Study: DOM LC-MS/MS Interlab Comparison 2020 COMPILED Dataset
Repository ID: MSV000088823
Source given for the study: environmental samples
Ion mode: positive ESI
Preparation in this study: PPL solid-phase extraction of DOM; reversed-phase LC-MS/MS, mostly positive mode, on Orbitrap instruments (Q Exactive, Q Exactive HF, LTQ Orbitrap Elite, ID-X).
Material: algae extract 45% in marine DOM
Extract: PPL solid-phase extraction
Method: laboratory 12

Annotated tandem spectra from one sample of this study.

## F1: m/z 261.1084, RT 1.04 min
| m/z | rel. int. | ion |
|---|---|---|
| 58.066 | 2 | C3H8N+ |
| 60.082 | 1 | C3H10N+ |
| 80.949 | 6 |  |
| 82.946 | 11 |  |
| 126.056 | 2 | C6H8NO2+ |
| 153.066 | 3 | C7H9N2O2+ |
| 154.074 | 1 |  |
| 165.001 | 2 |  |
| 167.082 | 3 | C8H11N2O2+ (loss of C2H6O4) |
| 198.063 | 1 |  |
| 200.079 | 1 |  |
| 202.095 | 13 |  |
| 213.087 | 4 |  |
| 215.104 | 2 | C9H15N2O4+ (loss of CH2O2) |
| 225.086 | 1 |  |
| 244.138 | 1 |  |
| 246.085 | 11 | C9H14N2O6+• |
| 261.108 | 100 | precursor |
Result: Ion C10H17N2O6+, likely [M+H]+ of C10H16N2O6; structure open. Likely class: Carboxylic acids and derivatives.
Candidates for C10H16N2O6 [M+H]+, with the chance of each: COC1=C(N)CC(O)(CO)C(O)C1=NCC(=O)O (in silico), p=0.09; COC1=C(N)C(O)C(O)(CO)CC1=NCC(=O)O (in silico), p=0.04; not listed, p=0.87

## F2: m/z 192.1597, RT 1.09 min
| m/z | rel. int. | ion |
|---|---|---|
| 57.034 | 3 |  |
| 59.050 | 9 | C3H7O+ |
| 74.061 | 8 |  |
| 88.076 | 4 |  |
| 98.061 | 4 |  |
| 98.097 | 28 | C6H12N+ (loss of C3H10O3) |
| 102.056 | 3 |  |
| 103.039 | 4 |  |
| 104.107 | 4 |  |
| 114.092 | 4 | C6H12NO+ (loss of C3H10O2) |
| 116.107 | 12 | C6H14NO+ (loss of C3H8O2) |
| 118.087 | 8 |  |
| 131.070 | 13 |  |
| 156.138 | 21 | C9H18NO+ (loss of 2 H2O) |
| 160.097 | 11 |  |
| 174.149 | 80 | C9H20NO2+ (loss of H2O) |
| 175.152 | 5 |  |
| 192.160 | 100 | precursor |
Result: C9H21NO3, [M+H]+: Triisopropanolamine or an isomer (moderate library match). CC(O)CN(CC(C)O)CC(C)O

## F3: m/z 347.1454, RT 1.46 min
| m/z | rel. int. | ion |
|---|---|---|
| 184.084 | 1 | C8H12N2O3+• |
| 186.101 | 2 |  |
| 211.108 | 2 | C10H15N2O3+ |
| 213.088 | 1 | C9H13N2O4+ |
| 228.110 | 3 | C7H18NO7+ |
| 229.118 | 4 | C10H17N2O4+ |
| 244.106 | 4 | C7H18NO8+ |
| 255.097 | 5 |  |
| 257.113 | 3 | C11H17N2O5+ (loss of C3H6O3) |
| 269.113 | 5 | C12H17N2O5+ (loss of C2H6O3) |
| 270.120 | 3 | C9H20NO8+ (loss of C5H3N) |
| 279.098 | 2 | C13H15N2O5+ (loss of CH8O3) |
| 288.132 | 11 | C12H20N2O6+• |
| 289.136 | 2 |  |
| 314.111 | 5 |  |
| 317.134 | 4 |  |
| 332.121 | 2 |  |
| 347.145 | 100 | precursor |
Result: Ion C14H23N2O8+, likely [M+H]+ of C14H22N2O8; structure open. Likely class: Carboxylic acids and derivatives.
Candidates for C14H22N2O8 [M+H]+, with the chance of each: Porphyra-334, COC1=C(NC(C(=O)O)C(C)O)CC(O)(CO)CC1=NCC(=O)O, p=0.12; not listed, p=0.88

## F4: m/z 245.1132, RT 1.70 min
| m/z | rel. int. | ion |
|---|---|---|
| 70.066 | 37 | C4H8N+ |
| 72.082 | 27 | C4H10N+ |
| 84.045 | 20 | C4H6NO+ |
| 84.081 | 3 |  |
| 86.097 | 2 |  |
| 116.071 | 100 | C5H10NO2+ |
| 117.074 | 4 |  |
| 126.055 | 4 |  |
| 130.050 | 7 | C5H8NO3+ |
| 138.055 | 3 |  |
| 168.066 | 2 |  |
| 199.107 | 4 |  |
| 228.087 | 25 |  |
| 245.114 | 21 | precursor |
Result: Composition C10H17N2O5+; not identified further.

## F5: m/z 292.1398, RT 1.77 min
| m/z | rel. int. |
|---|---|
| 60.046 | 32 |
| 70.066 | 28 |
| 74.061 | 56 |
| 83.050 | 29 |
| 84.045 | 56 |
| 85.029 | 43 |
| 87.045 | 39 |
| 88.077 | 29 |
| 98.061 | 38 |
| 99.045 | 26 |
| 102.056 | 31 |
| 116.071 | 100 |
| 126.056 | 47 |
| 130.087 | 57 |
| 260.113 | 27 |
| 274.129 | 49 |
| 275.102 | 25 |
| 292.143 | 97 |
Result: Unassigned.

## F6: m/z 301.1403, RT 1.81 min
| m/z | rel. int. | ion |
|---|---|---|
| 60.045 | 4 | C2H6NO+ |
| 70.066 | 8 | C4H8N+ |
| 72.082 | 6 | C4H10N+ |
| 74.061 | 4 | C3H8NO+ |
| 83.050 | 11 | C5H7O+ |
| 84.045 | 5 | C4H6NO+ |
| 84.082 | 7 | C5H10N+ |
| 85.029 | 6 | C4H5O2+ |
| 86.097 | 8 | C5H12N+ |
| 98.061 | 5 | C5H8NO+ |
| 110.061 | 4 | C6H8NO+ |
| 111.045 | 4 | C6H7O2+ |
| 116.071 | 5 | C5H10NO2+ |
| 128.071 | 9 | C6H10NO2+ |
| 138.056 | 5 | C7H8NO2+ |
| 140.071 | 4 | C7H10NO2+ |
| 213.088 | 9 | C9H13N2O4+ (loss of C4H8O2) |
| 301.142 | 100 | precursor |
Result: Composition C13H21N2O6+; not identified further.

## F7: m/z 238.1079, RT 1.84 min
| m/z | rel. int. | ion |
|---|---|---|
| 57.035 | 8 | C3H5O+ |
| 101.024 | 19 | C4H5O3+ |
| 115.076 | 6 | C6H11O2+ |
| 119.034 | 34 | C4H7O4+ |
| 136.076 | 12 | C8H10NO+ |
| 146.060 | 63 | C9H8NO+ (loss of C3H8O3) |
| 147.064 | 12 |  |
| 159.066 | 20 | C7H11O4+ (loss of C5H5N) |
| 175.061 | 11 |  |
| 178.087 | 80 | C10H12NO2+ (loss of C2H4O2) |
| 192.088 | 6 |  |
| 193.099 | 6 |  |
| 219.114 | 6 |  |
| 220.083 | 17 |  |
| 220.099 | 6 | C12H14NO3+ (loss of H2O) |
| 221.067 | 6 |  |
| 221.092 | 11 |  |
| 238.108 | 100 | precursor |
Result: Ion C12H16NO4+, likely [M+H]+ of C12H15NO4; structure open. Likely class: Carboxylic acids and derivatives.

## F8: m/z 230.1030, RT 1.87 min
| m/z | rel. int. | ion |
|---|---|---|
| 55.055 | 9 | C4H7+ |
| 70.066 | 14 | C4H8N+ |
| 72.082 | 31 | C4H10N+ |
| 74.061 | 9 | C3H8NO+ |
| 83.050 | 13 | C5H7O+ |
| 84.045 | 14 | C4H6NO+ |
| 84.082 | 12 | C5H10N+ |
| 85.029 | 11 | C4H5O2+ |
| 86.097 | 23 | C5H12N+ |
| 109.102 | 16 | C8H13+ |
| 110.061 | 15 | C6H8NO+ |
| 111.045 | 12 | C6H7O2+ |
| 126.055 | 13 | C6H8NO2+ |
| 128.071 | 16 | C6H10NO2+ |
| 170.082 | 9 | C8H12NO3+ (loss of C2H4O2) |
| 184.097 | 100 | C9H14NO3+ (loss of CH2O2) |
| 212.129 | 12 |  |
| 230.101 | 43 |  |
Result: Composition C10H16NO5+; not identified further.

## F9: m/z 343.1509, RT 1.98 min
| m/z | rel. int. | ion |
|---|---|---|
| 70.066 | 6 | C4H8N+ |
| 72.082 | 5 | C4H10N+ |
| 86.097 | 3 | C5H12N+ |
| 111.045 | 2 | C6H7O2+ |
| 138.055 | 3 | C7H8NO2+ |
| 193.098 | 2 | C10H13N2O2+ |
| 253.119 | 3 | C12H17N2O4+ (loss of C3H6O3) |
| 255.097 | 6 |  |
| 282.122 | 4 | C13H18N2O5+• |
| 283.129 | 7 |  |
| 284.136 | 2 |  |
| 297.109 | 11 | C13H17N2O6+ (loss of C2H6O) |
| 297.146 | 8 | C14H21N2O5+ (loss of CH2O2) |
| 310.116 | 5 |  |
| 311.125 | 2 | C14H19N2O6+ (loss of CH4O) |
| 325.104 | 3 |  |
| 328.128 | 8 | C14H20N2O7+• |
| 343.151 | 100 | precursor |
Result: Ion C15H23N2O7+, likely [M+H]+ of C15H22N2O7; structure open. Likely class: Carboxylic acids and derivatives.

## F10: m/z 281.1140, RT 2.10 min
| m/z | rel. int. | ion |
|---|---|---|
| 70.066 | 9 | C4H8N+ |
| 72.082 | 5 | C4H10N+ |
| 84.082 | 5 | C5H10N+ |
| 120.081 | 100 | C8H10N+ |
| 121.085 | 6 |  |
| 134.097 | 8 | C9H12N+ |
| 195.077 | 7 | C9H11N2O3+ (loss of C4H6O2) |
| 196.085 | 5 |  |
| 217.098 | 6 | C12H13N2O2+ (loss of CH2O2 + H2O) |
| 219.113 | 5 | C12H15N2O2+ (loss of CH2O3) |
| 235.108 | 9 | C12H15N2O3+ (loss of CH2O2) |
| 236.093 | 6 | C12H14NO4+ (loss of CH3NO) |
| 245.093 | 8 | C13H13N2O3+ (loss of 2 H2O) |
| 263.103 | 40 | C13H15N2O4+ (loss of H2O) |
| 263.140 | 14 |  |
| 264.087 | 6 | C13H14NO5+ (loss of NH3) |
| 264.161 | 6 |  |
| 281.116 | 91 | precursor |
Result: Ion C13H17N2O5+, likely [M+H]+ of C13H16N2O5; structure open.

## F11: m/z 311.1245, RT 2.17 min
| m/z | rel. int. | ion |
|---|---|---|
| 70.066 | 10 | C4H8N+ |
| 84.045 | 8 | C4H6NO+ |
| 86.097 | 55 | C5H12N+ |
| 136.076 | 20 | C8H10NO+ |
| 152.071 | 8 | C8H10NO2+ |
| 165.055 | 6 | C9H9O3+ |
| 182.081 | 8 | C9H12NO3+ |
| 194.104 | 6 |  |
| 198.077 | 7 | C9H12NO4+ |
| 204.102 | 5 | C12H14NO2+ |
| 247.109 | 6 | C13H15N2O3+ (loss of CH2O2 + H2O) |
| 265.119 | 8 | C13H17N2O4+ (loss of CH2O2) |
| 275.105 | 14 | C14H15N2O4+ (loss of 2 H2O) |
| 293.114 | 35 | C14H17N2O5+ (loss of H2O) |
| 293.152 | 10 |  |
| 294.100 | 7 | C14H16NO6+ (loss of NH3) |
| 294.136 | 6 |  |
| 311.125 | 100 | precursor |
Result: Ion C14H19N2O6+, likely [M+H]+ of C14H18N2O6; structure open. Likely class: Carboxylic acids and derivatives.

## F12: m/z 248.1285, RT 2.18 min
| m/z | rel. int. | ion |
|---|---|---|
| 72.082 | 16 | C4H10N+ |
| 84.045 | 10 | C4H6NO+ |
| 111.045 | 2 | C6H7O2+ |
| 116.072 | 2 | C5H10NO2+ |
| 118.087 | 10 | C5H12NO2+ |
| 126.056 | 2 | C6H8NO2+ |
| 128.072 | 2 | C6H10NO2+ |
| 130.051 | 3 | C5H8NO3+ |
| 170.082 | 2 | C8H12NO3+ (loss of C6H6) |
| 184.098 | 4 | C9H14NO3+ (loss of C5H4) |
| 187.124 | 3 |  |
| 202.087 | 2 | C12H12NO2+ (loss of C2H6O) |
| 204.103 | 2 | C12H14NO2+ (loss of C2H4O) |
| 224.929 | 3 |  |
| 230.103 | 3 |  |
| 230.122 | 3 |  |
| 231.115 | 3 |  |
| 248.130 | 100 | precursor |
Result: Composition C14H18NO3+; not identified further.

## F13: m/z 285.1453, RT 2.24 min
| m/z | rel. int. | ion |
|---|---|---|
| 70.066 | 13 | C4H8N+ |
| 72.082 | 4 | C4H10N+ |
| 84.045 | 5 | C4H6NO+ |
| 86.098 | 7 | C5H12N+ |
| 98.061 | 5 | C5H8NO+ |
| 124.077 | 4 | C7H10NO+ |
| 127.040 | 4 | C6H7O3+ |
| 128.071 | 6 | C6H10NO2+ |
| 152.072 | 5 | C8H10NO2+ |
| 197.093 | 13 | C9H13N2O3+ (loss of C4H8O2) |
| 226.109 | 5 | C11H16NO4+ (loss of C2H5NO) |
| 226.145 | 29 | C12H20NO3+ (loss of CHNO2) |
| 239.104 | 8 | C11H15N2O4+ (loss of C2H6O) |
| 241.083 | 5 | C10H13N2O5+ (loss of C3H8) |
| 267.138 | 4 |  |
| 268.083 | 5 |  |
| 270.123 | 9 | C12H18N2O5+• |
| 285.148 | 100 | precursor |
Result: Best ion formula, uncertain: C13H21N2O5+. Another ion of the same compound would help confirm this.

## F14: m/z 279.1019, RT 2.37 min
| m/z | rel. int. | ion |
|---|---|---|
| 56.051 | 29 | C3H6N+ |
| 61.012 | 9 | C2H5S+ |
| 70.066 | 19 |  |
| 84.045 | 55 | C4H6NO+ |
| 102.056 | 12 | C4H8NO2+ |
| 104.054 | 77 | C4H10NS+ |
| 120.081 | 24 |  |
| 130.050 | 22 | C5H8NO3+ |
| 133.032 | 66 | C5H9O2S+ |
| 136.076 | 9 |  |
| 149.024 | 42 |  |
| 150.059 | 100 | C5H12NO2S+ |
| 168.066 | 10 | C8H10NO3+ |
| 215.139 | 13 |  |
| 216.069 | 11 |  |
| 261.124 | 14 |  |
| 262.075 | 11 | C10H16NO5S+ (loss of NH3) |
| 279.101 | 38 | precursor |
Result: Tentative: gamma-Glutamylmethionine (C10H18N2O5S, [M+H]+), OC(=O)C(CCSC)NC(=O)CCC(N)C(=O)O, or a close isomer. Belongs to Organic acids and derivatives > Carboxylic acids and derivatives.

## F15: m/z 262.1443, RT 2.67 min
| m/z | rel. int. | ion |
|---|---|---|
| 72.082 | 16 | C4H10N+ |
| 84.045 | 12 | C4H6NO+ |
| 86.097 | 2 | C5H12N+ |
| 118.087 | 11 | C5H12NO2+ |
| 120.081 | 2 | C8H10N+ |
| 144.066 | 5 | C6H10NO3+ |
| 184.097 | 2 | C9H14NO3+ (loss of C6H6) |
| 192.102 | 2 | C11H14NO2+ (loss of C4H6O) |
| 203.083 | 2 |  |
| 216.102 | 2 | C13H14NO2+ (loss of C2H6O) |
| 216.139 | 2 | C14H18NO+ (loss of CH2O2) |
| 217.134 | 2 |  |
| 218.117 | 2 |  |
| 244.117 | 2 |  |
| 244.135 | 2 | C15H18NO2+ (loss of H2O) |
| 245.093 | 4 |  |
| 245.129 | 4 |  |
| 262.145 | 100 | precursor |
Result: Composition C15H20NO3+; not identified further.

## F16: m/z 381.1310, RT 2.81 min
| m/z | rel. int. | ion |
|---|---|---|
| 70.066 | 19 | C4H8N+ |
| 86.097 | 16 | C5H12N+ |
| 110.061 | 17 | C6H8NO+ |
| 126.056 | 20 | C6H8NO2+ |
| 136.076 | 17 | C8H10NO+ |
| 138.056 | 14 | C7H8NO2+ |
| 188.129 | 30 |  |
| 317.114 | 21 | C16H17N2O5+ (loss of CH2O2 + H2O) |
| 318.099 | 16 | C16H16NO6+ (loss of CH5NO2) |
| 319.130 | 16 | C16H19N2O5+ (loss of CH2O3) |
| 321.109 | 16 | C15H17N2O6+ (loss of C2H4O2) |
| 335.124 | 24 | C16H19N2O6+ (loss of CH2O2) |
| 345.108 | 26 |  |
| 362.133 | 16 |  |
| 363.120 | 76 | C17H19N2O7+ (loss of H2O) |
| 363.158 | 21 |  |
| 364.107 | 34 | C17H18NO8+ (loss of NH3) |
| 381.130 | 100 | precursor |
Result: Best ion formula, uncertain: C17H21N2O8+.

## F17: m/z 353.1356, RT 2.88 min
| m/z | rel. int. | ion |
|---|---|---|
| 70.066 | 13 | C4H8N+ |
| 84.046 | 12 | C4H6NO+ |
| 120.081 | 12 | C8H10N+ |
| 138.056 | 11 | C7H8NO2+ |
| 160.098 | 11 | C7H14NO3+ |
| 289.117 | 11 | C12H19NO7+• |
| 290.104 | 14 | C15H16NO5+ (loss of CH5NO2) |
| 293.115 | 14 | C14H17N2O5+ (loss of C2H4O2) |
| 307.130 | 15 | C15H19N2O5+ (loss of CH2O2) |
| 308.115 | 12 | C15H18NO6+ (loss of CH3NO) |
| 317.115 | 16 | C16H17N2O5+ (loss of 2 H2O) |
| 318.099 | 11 | C16H16NO6+ (loss of H2O + NH3) |
| 321.110 | 12 | C15H17N2O6+ (loss of CH4O) |
| 334.136 | 11 |  |
| 335.125 | 61 | C16H19N2O6+ (loss of H2O) |
| 335.164 | 14 |  |
| 336.110 | 23 | C16H18NO7+ (loss of NH3) |
| 353.136 | 100 | precursor |
Result: Best ion formula, uncertain: C16H21N2O7+.

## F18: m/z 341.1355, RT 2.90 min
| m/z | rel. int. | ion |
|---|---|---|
| 70.066 | 17 | C4H8N+ |
| 83.050 | 13 | C5H7O+ |
| 84.082 | 14 | C5H10N+ |
| 98.061 | 16 | C5H8NO+ |
| 110.061 | 14 | C6H8NO+ |
| 218.083 | 14 | C12H12NO3+ |
| 234.114 | 14 | C13H16NO3+ |
| 278.102 | 25 | C14H16NO5+ (loss of CH5NO2) |
| 281.115 | 15 | C13H17N2O5+ (loss of C2H4O2) |
| 295.131 | 19 | C14H19N2O5+ (loss of CH2O2) |
| 296.115 | 16 | C14H18NO6+ (loss of CH3NO) |
| 305.114 | 18 | C15H17N2O5+ (loss of 2 H2O) |
| 306.100 | 14 | C15H16NO6+ (loss of H2O + NH3) |
| 323.087 | 17 |  |
| 323.125 | 52 | C15H19N2O6+ (loss of H2O) |
| 323.164 | 23 |  |
| 324.110 | 28 | C15H18NO7+ (loss of NH3) |
| 341.137 | 100 | precursor |
Result: Composition C15H21N2O7+; not identified further.

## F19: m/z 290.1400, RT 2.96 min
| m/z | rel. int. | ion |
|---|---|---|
| 84.045 | 6 | C4H6NO+ |
| 84.082 | 3 | C5H10N+ |
| 96.045 | 4 | C5H6NO+ |
| 98.061 | 4 | C5H8NO+ |
| 126.056 | 12 | C6H8NO2+ |
| 138.056 | 35 | C7H8NO2+ |
| 144.066 | 10 | C6H10NO3+ |
| 155.119 | 5 |  |
| 168.066 | 6 | C8H10NO3+ |
| 186.077 | 4 | C8H12NO4+ |
| 245.091 | 3 |  |
| 245.130 | 5 |  |
| 246.147 | 3 |  |
| 271.109 | 6 |  |
| 273.089 | 5 |  |
| 273.125 | 14 |  |
| 273.161 | 7 |  |
| 290.141 | 100 | precursor |
Result: Composition C16H20NO4+; not identified further.

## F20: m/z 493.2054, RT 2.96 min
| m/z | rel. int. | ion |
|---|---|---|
| 84.046 | 7 | C4H6NO+ |
| 96.045 | 4 |  |
| 98.061 | 7 | C5H8NO+ |
| 109.029 | 2 |  |
| 126.056 | 29 | C6H8NO2+ |
| 127.040 | 2 |  |
| 138.056 | 100 | C7H8NO2+ |
| 139.059 | 4 |  |
| 144.066 | 23 | C6H10NO3+ |
| 168.066 | 32 | C8H10NO3+ |
| 186.077 | 28 | C8H12NO4+ |
| 204.088 | 41 | C8H14NO5+ |
| 290.126 | 2 | C12H20NO7+ |
Result: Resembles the [M+H]+ spectrum of (NAG)(anNAM)-A (CC(=O)NC1C(OC2C3COC(O3)C(NC(C)=O)C2OC(C)C(=O)NC(C)C(=O)O)OC(CO)C(O)C1O, m/z 550.2243); the precursor differs by -C2H3NO. Formula C20H32N2O12, [M+H]+. Most simply a glycine residue removed, position undetermined. Treat the relationship as a lead only.

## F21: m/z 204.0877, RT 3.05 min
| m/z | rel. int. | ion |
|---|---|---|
| 60.046 | 3 | C2H6NO+ |
| 61.030 | 3 | C2H5O2+ |
| 81.035 | 4 | C5H5O+ |
| 84.045 | 23 | C4H6NO+ |
| 96.045 | 9 | C5H6NO+ |
| 97.029 | 5 | C5H5O2+ |
| 98.061 | 10 | C5H8NO+ |
| 99.045 | 4 | C5H7O2+ |
| 109.029 | 5 | C6H5O2+ (loss of C2H9NO3) |
| 120.082 | 3 |  |
| 126.056 | 50 | C6H8NO2+ (loss of C2H6O3) |
| 127.040 | 4 | C6H7O3+ (loss of C2H7NO2) |
| 138.056 | 100 | C7H8NO2+ (loss of CH6O3) |
| 139.059 | 4 |  |
| 144.066 | 35 | C6H10NO3+ (loss of C2H4O2) |
| 149.024 | 3 |  |
| 168.066 | 12 | C8H10NO3+ (loss of 2 H2O) |
| 186.079 | 6 |  |
Result: [M+H-H2O]+, C8H15NO6, CC(O)=NC1C(O)OC(CO)C(O)C1O, N-acetylglucosamine [level 2] Ambiguous: N-Acetyl-D-Mannosamine (CC(=O)NC(C=O)C(O)C(O)C(O)CO) fits too.

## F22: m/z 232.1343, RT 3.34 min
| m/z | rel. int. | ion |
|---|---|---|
| 60.046 | 2 | C2H6NO+ |
| 70.066 | 2 | C4H8N+ |
| 84.045 | 2 | C4H6NO+ |
| 86.098 | 4 | C5H12N+ |
| 93.071 | 2 | C7H9+ |
| 95.086 | 3 | C7H11+ |
| 111.045 | 2 | C6H7O2+ |
| 126.056 | 2 | C6H8NO2+ |
| 138.056 | 3 | C7H8NO2+ (loss of C7H10) |
| 146.118 | 3 |  |
| 154.160 | 3 |  |
| 186.129 | 5 | C13H16N+ (loss of CH2O2) |
| 202.123 | 2 | C13H16NO+ (loss of CH2O) |
| 204.139 | 3 | C13H18NO+ (loss of CO) |
| 215.047 | 4 |  |
| 215.085 | 2 |  |
| 215.176 | 2 |  |
| 232.134 | 100 | precursor |
Result: Composition C14H18NO2+; not identified further.

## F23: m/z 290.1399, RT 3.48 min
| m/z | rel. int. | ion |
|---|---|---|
| 81.035 | 2 |  |
| 84.046 | 8 | C4H6NO+ |
| 96.045 | 8 | C5H6NO+ |
| 97.029 | 4 |  |
| 98.061 | 9 | C5H8NO+ |
| 109.029 | 3 |  |
| 126.056 | 23 | C6H8NO2+ |
| 127.040 | 3 |  |
| 138.056 | 100 | C7H8NO2+ |
| 139.059 | 6 |  |
| 144.066 | 25 | C6H10NO3+ |
| 168.066 | 16 | C8H10NO3+ |
| 186.077 | 11 | C8H12NO4+ |
| 231.114 | 6 |  |
| 246.114 | 3 |  |
| 259.108 | 4 |  |
| 273.124 | 4 |  |
| 290.141 | 32 | precursor |
Result: Composition C16H20NO4+; not identified further.

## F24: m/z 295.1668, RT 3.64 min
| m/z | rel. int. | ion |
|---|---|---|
| 74.025 | 25 | C2H4NO2+ |
| 84.045 | 26 | C4H6NO+ |
| 105.071 | 17 | C8H9+ |
| 120.082 | 91 | C8H10N+ |
| 132.081 | 15 | C9H10N+ |
| 149.097 | 52 | C10H13O+ |
| 160.076 | 13 | C10H10NO+ |
| 165.092 | 58 | C10H13O2+ |
| 166.087 | 45 | C9H12NO2+ |
| 191.107 | 31 | C12H15O2+ |
| 192.103 | 34 | C11H14NO2+ |
| 208.134 | 30 | C12H18NO2+ (loss of C3H5NO2) |
| 238.108 | 33 | C12H16NO4+ (loss of C3H7N) |
| 250.145 | 82 | C14H20NO3+ (loss of CH3NO) |
| 277.120 | 16 |  |
| 277.156 | 14 | C15H21N2O3+ (loss of H2O) |
| 278.104 | 17 |  |
| 295.168 | 100 | precursor |
Result: Ion C15H23N2O4+, likely [M+H]+ of C15H22N2O4; structure open.

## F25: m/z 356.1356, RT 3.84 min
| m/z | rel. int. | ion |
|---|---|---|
| 72.082 | 24 | C4H10N+ |
| 83.050 | 28 | C5H7O+ |
| 84.082 | 24 | C5H10N+ |
| 95.050 | 40 | C6H7O+ |
| 128.071 | 24 | C6H10NO2+ |
| 149.097 | 25 | C10H13O+ |
| 168.066 | 25 | C8H10NO3+ |
| 217.087 | 26 | C13H13O3+ |
| 232.099 | 27 | C13H14NO3+ |
| 233.083 | 24 | C13H13O4+ |
| 278.103 | 28 | C14H16NO5+ (loss of C2H6O3) |
| 292.118 | 49 | C15H18NO5+ (loss of CH2O2 + H2O) |
| 310.129 | 39 | C15H20NO6+ (loss of CH2O2) |
| 320.115 | 28 | C16H18NO6+ (loss of 2 H2O) |
| 337.140 | 32 |  |
| 338.125 | 100 | C16H20NO7+ (loss of H2O) |
| 339.118 | 27 |  |
| 340.165 | 24 |  |
Result: Ion C16H22NO8+, likely [M+H]+ of C16H21NO8; structure open.

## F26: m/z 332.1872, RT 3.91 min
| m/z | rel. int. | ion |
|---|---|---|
| 86.098 | 7 | C5H12N+ |
| 93.071 | 2 | C7H9+ |
| 95.050 | 2 | C6H7O+ |
| 111.045 | 2 | C6H7O2+ |
| 114.056 | 2 | C5H8NO2+ |
| 157.102 | 2 | C12H13+ |
| 164.144 | 3 | C11H18N+ |
| 173.130 | 5 |  |
| 201.126 | 2 |  |
| 273.122 | 2 |  |
| 287.137 | 3 |  |
| 291.134 | 2 |  |
| 301.120 | 3 |  |
| 314.145 | 2 |  |
| 314.177 | 2 | C19H24NO3+ (loss of H2O) |
| 315.101 | 3 |  |
| 315.134 | 5 |  |
| 332.187 | 100 | precursor |
Result: Composition C19H26NO4+; not identified further.

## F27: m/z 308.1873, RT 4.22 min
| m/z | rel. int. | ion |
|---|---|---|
| 84.046 | 18 | C4H6NO+ |
| 120.082 | 100 | C8H10N+ |
| 121.066 | 8 | C8H9O+ |
| 130.051 | 6 | C5H8NO3+ |
| 163.076 | 6 | C10H11O2+ |
| 180.103 | 53 | C10H14NO2+ |
| 186.092 | 7 |  |
| 232.098 | 4 |  |
| 246.113 | 5 | C14H16NO3+ (loss of C3H10O) |
| 275.140 | 13 |  |
| 276.146 | 5 |  |
| 277.119 | 4 |  |
| 289.155 | 8 |  |
| 290.104 | 4 |  |
| 291.135 | 6 |  |
| 291.171 | 4 |  |
| 292.119 | 9 |  |
| 308.187 | 40 | precursor |
Result: Ion C17H26NO4+, likely [M+H]+ of C17H25NO4; structure open.

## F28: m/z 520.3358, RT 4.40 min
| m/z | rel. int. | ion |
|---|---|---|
| 70.066 | 6 |  |
| 83.050 | 4 | C5H7O+ |
| 86.097 | 6 |  |
| 87.045 | 10 | C4H7O2+ |
| 89.061 | 100 | C4H9O2+ |
| 93.071 | 3 |  |
| 95.050 | 4 | C6H7O+ |
| 107.071 | 5 | C4H11O3+ |
| 111.045 | 3 |  |
| 121.065 | 3 |  |
| 133.087 | 60 |  |
| 135.081 | 3 |  |
| 137.061 | 3 |  |
| 177.113 | 17 | C8H17O4+ |
| 485.150 | 3 |  |
| 502.175 | 5 |  |
| 503.159 | 5 |  |
| 503.307 | 8 | C22H47O12+ (loss of NH3) |
Result: Composition C22H50NO12+; not identified further. Likely class: Organooxygen compounds.

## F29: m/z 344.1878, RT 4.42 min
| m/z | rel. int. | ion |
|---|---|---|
| 69.071 | 4 | C5H9+ |
| 72.082 | 17 | C4H10N+ |
| 81.071 | 4 | C6H9+ |
| 83.050 | 4 | C5H7O+ |
| 84.082 | 4 | C5H10N+ |
| 86.097 | 27 | C5H12N+ |
| 97.066 | 4 | C6H9O+ |
| 107.087 | 4 | C8H11+ |
| 119.086 | 4 | C9H11+ |
| 125.060 | 4 | C7H9O2+ |
| 148.113 | 36 | C10H14N+ |
| 175.076 | 4 | C11H11O2+ |
| 185.166 | 15 |  |
| 213.161 | 6 |  |
| 214.145 | 18 | C11H20NO3+ |
| 299.130 | 5 | C18H19O4+ (loss of C2H7N) |
| 327.136 | 5 |  |
| 344.187 | 100 | precursor |
Result: Composition C20H26NO4+; not identified further.
